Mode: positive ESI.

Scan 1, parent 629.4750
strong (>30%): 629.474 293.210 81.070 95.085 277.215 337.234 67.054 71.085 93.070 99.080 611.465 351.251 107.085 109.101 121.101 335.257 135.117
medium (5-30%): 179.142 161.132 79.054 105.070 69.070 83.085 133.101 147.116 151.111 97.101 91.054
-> Level 3: related to DG 36:6, with +O (+15.9949 Da). Ion C39H65O6+, neutral C39H64O6. The scaffold is a hypothesis. RT 582 s.
Annotated peaks: 629.474 C39H65O6+ precursor; 277.215 C18H29O2+; 179.142 C12H19O+; 161.132 C12H17+; 151.111 C10H15O+; 147.116 C11H15+; 135.117 C10H15+; 133.101 C10H13+; 121.101 C9H13+; 109.101 C8H13+; 107.085 C8H11+; 105.070 C8H9+; 99.080 C6H11O+; 97.101 C7H13+; 95.085 C7H11+; 93.070 C7H9+; 91.054 C7H7+; 83.085 C6H11+; 81.070 C6H9+; 79.054 C6H7+; 71.085 C5H11+; 69.070 C5H9+; 67.054 C5H7+

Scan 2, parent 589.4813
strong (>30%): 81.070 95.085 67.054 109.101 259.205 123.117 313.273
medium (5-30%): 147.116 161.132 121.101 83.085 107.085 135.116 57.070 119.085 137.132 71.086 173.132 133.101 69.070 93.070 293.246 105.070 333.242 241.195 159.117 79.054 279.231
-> Precursor ion composition C37H65O5+; no structure assigned. RT 597 s.
Annotated peaks: 333.242 C21H33O3+; 313.273 C19H37O3+; 293.246 C19H33O2+; 279.231 C18H31O2+; 259.205 C18H27O+; 241.195 C18H25+; 173.132 C13H17+; 161.132 C12H17+; 159.117 C12H15+; 147.116 C11H15+; 137.132 C10H17+; 135.116 C10H15+; 133.101 C10H13+; 123.117 C9H15+; 121.101 C9H13+; 119.085 C9H11+; 109.101 C8H13+; 107.085 C8H11+; 105.070 C8H9+; 95.085 C7H11+; 93.070 C7H9+; 83.085 C6H11+; 81.070 C6H9+; 79.054 C6H7+; 71.086 C5H11+; 69.070 C5H9+; 67.054 C5H7+; 57.070 C4H9+

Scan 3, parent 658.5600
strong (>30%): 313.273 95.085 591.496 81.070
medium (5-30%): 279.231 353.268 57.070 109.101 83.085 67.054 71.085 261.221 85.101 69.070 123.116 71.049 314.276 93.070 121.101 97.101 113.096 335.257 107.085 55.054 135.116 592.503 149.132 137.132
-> Composition C38H76NO7+; not identified further. RT 621 s.
Annotated peaks: 591.496 C37H67O5+ loss of CH9NO2; 353.268 C21H37O4+; 335.257 C21H35O3+; 313.273 C19H37O3+; 279.231 C18H31O2+; 261.221 C18H29O+; 149.132 C11H17+; 137.132 C10H17+; 135.116 C10H15+; 123.116 C9H15+; 121.101 C9H13+; 113.096 C7H13O+; 109.101 C8H13+; 107.085 C8H11+; 97.101 C7H13+; 95.085 C7H11+; 93.070 C7H9+; 85.101 C6H13+; 83.085 C6H11+; 81.070 C6H9+; 71.085 C5H11+; 71.049 C4H7O+; 69.070 C5H9+; 67.054 C5H7+; 57.070 C4H9+; 55.054 C4H7+

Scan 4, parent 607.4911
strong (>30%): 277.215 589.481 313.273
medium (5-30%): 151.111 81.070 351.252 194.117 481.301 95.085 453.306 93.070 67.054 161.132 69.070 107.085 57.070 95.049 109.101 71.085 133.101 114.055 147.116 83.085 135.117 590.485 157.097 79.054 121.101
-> Tentative composition C37H67O6+. RT 622 s.
Annotated peaks: 589.481 C37H65O5+ loss of H2O; 351.252 C21H35O4+; 313.273 C19H37O3+; 277.215 C18H29O2+; 161.132 C12H17+; 151.111 C10H15O+; 147.116 C11H15+; 135.117 C10H15+; 133.101 C10H13+; 121.101 C9H13+; 109.101 C8H13+; 107.085 C8H11+; 95.085 C7H11+; 95.049 C6H7O+; 93.070 C7H9+; 83.085 C6H11+; 81.070 C6H9+; 79.054 C6H7+; 71.085 C5H11+; 69.070 C5H9+; 67.054 C5H7+; 57.070 C4H9+

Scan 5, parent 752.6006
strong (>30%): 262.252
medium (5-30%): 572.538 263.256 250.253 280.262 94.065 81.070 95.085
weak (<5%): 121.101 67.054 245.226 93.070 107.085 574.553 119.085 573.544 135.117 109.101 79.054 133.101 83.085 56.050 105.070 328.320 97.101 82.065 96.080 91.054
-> Tentative composition C44H82NO8+. Class: Sphingolipids. RT 636 s.
Annotated peaks: 572.538 C38H70NO2+ loss of C6H12O6; 280.262 C18H34NO+; 262.252 C18H32N+; 250.253 C17H32N+; 121.101 C9H13+; 95.085 C7H11+; 94.065 C6H8N+; 81.070 C6H9+

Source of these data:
Species named by the depositors: Alternaria
Instrument: Q Exactive
Material: fungal culture extract
Method: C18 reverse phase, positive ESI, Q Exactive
Extract: ethyl acetate
Time: 3 weeks
Data set: Chemical and Genetic Fungal Diversity
